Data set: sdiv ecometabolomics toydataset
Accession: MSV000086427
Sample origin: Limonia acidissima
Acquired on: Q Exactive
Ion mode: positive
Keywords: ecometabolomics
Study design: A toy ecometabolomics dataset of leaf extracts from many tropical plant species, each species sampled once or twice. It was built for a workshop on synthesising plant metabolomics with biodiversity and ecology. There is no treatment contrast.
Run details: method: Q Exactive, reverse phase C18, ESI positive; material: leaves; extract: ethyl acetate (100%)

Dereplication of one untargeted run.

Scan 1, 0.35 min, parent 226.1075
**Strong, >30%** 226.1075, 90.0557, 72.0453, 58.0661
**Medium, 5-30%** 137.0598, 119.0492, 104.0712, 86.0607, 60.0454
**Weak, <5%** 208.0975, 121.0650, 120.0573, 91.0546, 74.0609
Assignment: Best ion formula, uncertain: C11H16NO4+. Confidence 0.79.
Peak formulas, by exact mass: 226.1075 = C11H16NO4+ (precursor); 137.0598 = C8H9O2+ loss of C3H7NO2; 119.0492 = C8H7O+; 104.0712 = C4H10NO2+; 90.0557 = C3H8NO2+; 86.0607 = C4H8NO+; 72.0453 = C3H6NO+; 60.0454 = C2H6NO+; 58.0661 = C3H8N+

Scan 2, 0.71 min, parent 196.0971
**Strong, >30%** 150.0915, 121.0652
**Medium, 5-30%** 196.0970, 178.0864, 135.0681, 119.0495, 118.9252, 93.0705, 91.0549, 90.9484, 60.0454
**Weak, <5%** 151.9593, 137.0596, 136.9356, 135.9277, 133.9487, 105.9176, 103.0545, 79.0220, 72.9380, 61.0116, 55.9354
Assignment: The ion is C10H14NO3+. Confidence 1.00.
Peak formulas, by exact mass: 196.0970 = C10H14NO3+ (precursor); 178.0864 = C10H12NO2+ loss of H2O; 150.0915 = C9H12NO+ loss of CH2O2; 121.0652 = C8H9O+ loss of C2H5NO2; 119.0495 = C8H7O+ loss of C2H7NO2; 93.0705 = C7H9+; 91.0549 = C7H7+; 60.0454 = C2H6NO+

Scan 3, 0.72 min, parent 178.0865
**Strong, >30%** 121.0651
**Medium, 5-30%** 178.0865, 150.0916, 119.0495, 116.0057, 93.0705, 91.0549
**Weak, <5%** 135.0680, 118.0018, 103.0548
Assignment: The ion is C10H12NO2+. Confidence 0.98. Possibly an in-source product of 2.
Peak formulas, by exact mass: 178.0865 = C10H12NO2+ (precursor); 150.0916 = C9H12NO+ loss of CO; 121.0651 = C8H9O+ loss of C2H3NO; 119.0495 = C8H7O+ loss of C2H5NO; 93.0705 = C7H9+ loss of C3H3NO2; 91.0549 = C7H7+ loss of C3H5NO2

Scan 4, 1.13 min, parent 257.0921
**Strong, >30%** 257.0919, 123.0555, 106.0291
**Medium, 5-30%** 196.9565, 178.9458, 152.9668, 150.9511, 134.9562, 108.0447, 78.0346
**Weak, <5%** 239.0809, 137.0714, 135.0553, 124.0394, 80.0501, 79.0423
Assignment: The ion is C14H13N2O3+. Confidence 0.93.
Peak formulas, by exact mass: 257.0919 = C14H13N2O3+ (precursor); 239.0809 = C14H11N2O2+ loss of H2O; 123.0555 = C6H7N2O+; 108.0447 = C6H6NO+; 106.0291 = C6H4NO+; 78.0346 = C5H4N+

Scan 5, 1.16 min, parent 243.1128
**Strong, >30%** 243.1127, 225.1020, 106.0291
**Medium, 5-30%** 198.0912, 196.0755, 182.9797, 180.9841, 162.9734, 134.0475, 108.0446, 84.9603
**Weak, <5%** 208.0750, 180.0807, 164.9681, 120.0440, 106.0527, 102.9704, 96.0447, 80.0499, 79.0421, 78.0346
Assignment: The ion is C14H15N2O2+. Confidence 1.00.
Peak formulas, by exact mass: 243.1127 = C14H15N2O2+ (precursor); 225.1020 = C14H13N2O+ loss of H2O; 208.0750 = C14H10NO+ loss of H2O + NH3; 198.0912 = C13H12NO+ loss of CH3NO; 196.0755 = C13H10NO+ loss of CH5NO; 180.0807 = C13H10N+ loss of CH5NO2; 134.0475 = C7H6N2O+•; 108.0446 = C6H6NO+; 106.0291 = C6H4NO+; 80.0499 = C5H6N+; 78.0346 = C5H4N+

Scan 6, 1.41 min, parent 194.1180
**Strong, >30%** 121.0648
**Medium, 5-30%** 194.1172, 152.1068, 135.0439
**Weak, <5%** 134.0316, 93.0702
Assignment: The ion is C11H16NO2+. Confidence 1.00.
Peak formulas, by exact mass: 194.1172 = C11H16NO2+ (precursor); 152.1068 = C9H14NO+ loss of C2H2O; 135.0439 = C8H7O2+ loss of C3H9N; 121.0648 = C8H9O+ loss of C3H7NO

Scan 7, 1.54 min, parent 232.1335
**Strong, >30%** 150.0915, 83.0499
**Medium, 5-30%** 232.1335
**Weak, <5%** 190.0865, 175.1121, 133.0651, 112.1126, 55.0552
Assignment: Ion C14H18NO2+, likely [M+H]+ of C14H17NO2; structure open. Confidence 0.88.
Peak formulas, by exact mass: 232.1335 = C14H18NO2+ (precursor); 150.0915 = C9H12NO+ loss of C5H6O; 83.0499 = C5H7O+; 55.0552 = C4H7+

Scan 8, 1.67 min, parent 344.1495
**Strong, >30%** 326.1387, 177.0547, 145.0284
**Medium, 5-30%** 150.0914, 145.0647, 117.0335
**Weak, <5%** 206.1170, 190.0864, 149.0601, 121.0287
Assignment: Ion C19H22NO5+, likely [M+H]+ of C19H21NO5; structure open. Confidence 0.99.
Peak formulas, by exact mass: 326.1387 = C19H20NO4+ loss of H2O; 177.0547 = C10H9O3+; 150.0914 = C9H12NO+; 145.0647 = C10H9O+; 145.0284 = C9H5O2+; 117.0335 = C8H5O+

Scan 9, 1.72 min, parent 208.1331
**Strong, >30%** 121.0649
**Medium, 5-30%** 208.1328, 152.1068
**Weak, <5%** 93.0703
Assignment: The ion is C12H18NO2+. Confidence 1.00.
Peak formulas, by exact mass: 208.1328 = C12H18NO2+ (precursor); 152.1068 = C9H14NO+ loss of C3H4O; 121.0649 = C8H9O+ loss of C4H9NO; 93.0703 = C7H9+

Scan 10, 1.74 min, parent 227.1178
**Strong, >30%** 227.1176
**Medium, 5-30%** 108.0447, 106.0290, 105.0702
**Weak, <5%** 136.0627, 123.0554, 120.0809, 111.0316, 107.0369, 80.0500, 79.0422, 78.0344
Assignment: The ion is C14H15N2O+. Confidence 1.00.
Peak formulas, by exact mass: 227.1176 = C14H15N2O+ (precursor); 123.0554 = C6H7N2O+; 120.0809 = C8H10N+; 108.0447 = C6H6NO+; 106.0290 = C6H4NO+; 105.0702 = C8H9+; 80.0500 = C5H6N+; 79.0422 = C5H5N+•

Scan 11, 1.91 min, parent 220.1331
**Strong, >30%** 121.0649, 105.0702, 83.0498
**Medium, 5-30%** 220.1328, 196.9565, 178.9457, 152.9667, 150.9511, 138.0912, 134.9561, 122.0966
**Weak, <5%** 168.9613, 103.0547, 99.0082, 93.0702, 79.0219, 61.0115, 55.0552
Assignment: The ion is C13H18NO2+. Confidence 0.96.
Peak formulas, by exact mass: 220.1328 = C13H18NO2+ (precursor); 138.0912 = C8H12NO+ loss of C5H6O; 122.0966 = C8H12N+ loss of C5H6O2; 121.0649 = C8H9O+ loss of C5H9NO; 105.0702 = C8H9+; 83.0498 = C5H7O+

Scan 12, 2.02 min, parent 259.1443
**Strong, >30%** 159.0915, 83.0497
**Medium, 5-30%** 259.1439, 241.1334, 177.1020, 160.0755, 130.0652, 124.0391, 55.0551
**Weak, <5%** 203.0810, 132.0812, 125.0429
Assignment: Ion C15H19N2O2+, likely [M+H]+ of C15H18N2O2; structure open. Confidence 1.00.
Chance of each structure for C15H18N2O2 [M+H]+: 0.12 CC(C)=CC(=O)NCCc1c[nH]c2ccc(O)cc12 (in silico); 0.88 other
Peak formulas, by exact mass: 259.1439 = C15H19N2O2+ (precursor); 241.1334 = C15H17N2O+ loss of H2O; 177.1020 = C10H13N2O+ loss of C5H6O; 160.0755 = C10H10NO+ loss of C5H9NO; 159.0915 = C10H11N2+; 130.0652 = C9H8N+; 124.0391 = C6H6NO2+; 83.0497 = C5H7O+; 55.0551 = C4H7+

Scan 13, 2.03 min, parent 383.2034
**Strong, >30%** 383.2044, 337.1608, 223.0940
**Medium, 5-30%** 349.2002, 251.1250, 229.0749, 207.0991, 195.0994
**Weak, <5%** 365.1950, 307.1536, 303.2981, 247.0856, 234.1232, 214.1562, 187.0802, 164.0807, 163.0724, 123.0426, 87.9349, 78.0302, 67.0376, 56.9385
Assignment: Ion C18H32NaO7+, likely [M+Na]+ of C18H32O7; structure open. Confidence 0.96.
Peak formulas, by exact mass: 383.2044 = C18H32NaO7+ (precursor); 365.1950 = C18H30NaO6+ loss of H2O; 337.1608 = C16H26NaO6+ loss of C2H6O; 251.1250 = C12H20NaO4+; 223.0940 = C10H16NaO4+; 207.0991 = C10H16NaO3+; 195.0994 = C9H16NaO3+; 163.0724 = C8H12NaO2+; 123.0426 = C5H8NaO2+

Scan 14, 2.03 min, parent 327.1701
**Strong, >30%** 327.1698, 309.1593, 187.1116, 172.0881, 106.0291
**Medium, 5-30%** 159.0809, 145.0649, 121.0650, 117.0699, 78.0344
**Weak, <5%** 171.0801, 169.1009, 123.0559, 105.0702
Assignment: Ion C19H23N2O3+, likely [M+H]+ of C19H22N2O3; structure open. Confidence 0.95.
Peak formulas, by exact mass: 327.1698 = C19H23N2O3+ (precursor); 309.1593 = C19H21N2O2+ loss of H2O; 187.1116 = C13H15O+; 172.0881 = C12H12O+•; 169.1009 = C13H13+; 159.0809 = C11H11O+; 145.0649 = C10H9O+; 121.0650 = C8H9O+; 117.0699 = C9H9+; 106.0291 = C6H4NO+; 105.0702 = C8H9+; 78.0344 = C5H4N+

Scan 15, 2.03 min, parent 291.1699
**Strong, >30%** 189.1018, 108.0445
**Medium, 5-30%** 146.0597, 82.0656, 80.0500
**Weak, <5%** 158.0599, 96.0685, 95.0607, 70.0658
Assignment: Best ion formula, uncertain: C16H23N2O3+. Confidence 0.61.
Peak formulas, by exact mass: 189.1018 = C11H13N2O+; 146.0597 = C9H8NO+; 108.0445 = C6H6NO+; 82.0656 = C5H8N+; 80.0500 = C5H6N+

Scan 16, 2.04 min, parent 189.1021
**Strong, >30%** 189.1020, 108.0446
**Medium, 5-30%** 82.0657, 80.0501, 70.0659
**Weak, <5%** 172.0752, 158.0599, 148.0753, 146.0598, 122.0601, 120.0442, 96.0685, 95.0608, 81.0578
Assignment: The ion is C11H13N2O+. Confidence 0.99.
Peak formulas, by exact mass: 189.1020 = C11H13N2O+ (precursor); 172.0752 = C11H10NO+ loss of NH3; 158.0599 = C10H8NO+ loss of CH5N; 146.0598 = C9H8NO+ loss of C2H5N; 108.0446 = C6H6NO+ loss of C5H7N; 95.0608 = C5H7N2+ loss of C6H6O; 82.0657 = C5H8N+; 80.0501 = C5H6N+; 70.0659 = C4H8N+

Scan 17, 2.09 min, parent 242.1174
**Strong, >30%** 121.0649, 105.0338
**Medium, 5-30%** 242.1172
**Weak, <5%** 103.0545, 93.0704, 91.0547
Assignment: The ion is C15H16NO2+. Likely class: Phenols. Confidence 1.00.
Peak formulas, by exact mass: 242.1172 = C15H16NO2+ (precursor); 121.0649 = C8H9O+; 105.0338 = C7H5O+; 93.0704 = C7H9+

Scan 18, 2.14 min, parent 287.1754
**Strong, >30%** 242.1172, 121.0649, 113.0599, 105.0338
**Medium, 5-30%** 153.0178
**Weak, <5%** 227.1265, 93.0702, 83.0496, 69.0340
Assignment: Best ion formula, uncertain: C17H23N2O2+. Confidence 0.53.
Peak formulas, by exact mass: 242.1172 = C15H16NO2+ loss of C2H7N; 121.0649 = C8H9O+; 113.0599 = C6H9O2+; 105.0338 = C7H5O+

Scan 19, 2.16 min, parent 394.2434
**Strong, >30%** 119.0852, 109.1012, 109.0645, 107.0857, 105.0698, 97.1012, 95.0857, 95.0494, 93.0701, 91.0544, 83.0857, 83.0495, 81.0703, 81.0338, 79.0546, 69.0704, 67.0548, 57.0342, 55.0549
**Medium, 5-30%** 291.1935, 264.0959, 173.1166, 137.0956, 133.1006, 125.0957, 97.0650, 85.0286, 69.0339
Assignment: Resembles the [M+NH4]+ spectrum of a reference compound (CC(O)C=CC1C(C)C(OC2OC(CO)C(O)C(O)C2O)C(O)CC1(C)C, m/z 408.2592); the precursor differs by -CH2. Formula C18H32O8, [M+NH4]+. The scaffold is a hypothesis.
Peak formulas, by exact mass: 137.0956 = C9H13O+; 133.1006 = C10H13+; 125.0957 = C8H13O+; 119.0852 = C9H11+; 109.1012 = C8H13+; 109.0645 = C7H9O+; 107.0857 = C8H11+; 105.0698 = C8H9+; 97.0650 = C6H9O+; 95.0857 = C7H11+; 95.0494 = C6H7O+; 93.0701 = C7H9+; 91.0544 = C7H7+; 85.0286 = C4H5O2+; 83.0857 = C6H11+; 83.0495 = C5H7O+; 81.0703 = C6H9+; 81.0338 = C5H5O+; 79.0546 = C6H7+; 69.0704 = C5H9+; 69.0339 = C4H5O+; 67.0548 = C5H7+; 57.0342 = C3H5O+; 55.0549 = C4H7+

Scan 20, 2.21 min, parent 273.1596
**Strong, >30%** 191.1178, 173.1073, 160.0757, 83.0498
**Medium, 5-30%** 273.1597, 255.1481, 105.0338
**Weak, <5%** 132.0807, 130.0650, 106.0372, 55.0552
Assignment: Ion C16H21N2O2+, likely [M+H]+ of C16H20N2O2; structure open. Likely class: Indoles and derivatives. Confidence 0.97.
Chance of each structure for C16H20N2O2 [M+H]+: 0.21 CC(C)=CC(=O)N(C)CCc1c[nH]c2ccc(O)cc12 (in silico); 0.79 other
Peak formulas, by exact mass: 273.1597 = C16H21N2O2+ (precursor); 191.1178 = C11H15N2O+ loss of C5H6O; 173.1073 = C11H13N2+; 160.0757 = C10H10NO+; 105.0338 = C7H5O+; 83.0498 = C5H7O+; 55.0552 = C4H7+

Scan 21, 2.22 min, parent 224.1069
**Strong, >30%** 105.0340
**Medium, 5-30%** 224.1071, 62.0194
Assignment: The ion is C15H14NO+. Confidence 1.00.
Peak formulas, by exact mass: 224.1071 = C15H14NO+ (precursor); 105.0340 = C7H5O+

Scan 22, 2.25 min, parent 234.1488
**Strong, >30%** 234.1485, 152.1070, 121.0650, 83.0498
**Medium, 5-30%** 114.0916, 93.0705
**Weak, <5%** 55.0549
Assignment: The ion is C14H20NO2+. Likely class: Phenols. Confidence 1.00.
Peak formulas, by exact mass: 234.1485 = C14H20NO2+ (precursor); 152.1070 = C9H14NO+ loss of C5H6O; 121.0650 = C8H9O+; 114.0916 = C6H12NO+; 93.0705 = C7H9+; 83.0498 = C5H7O+
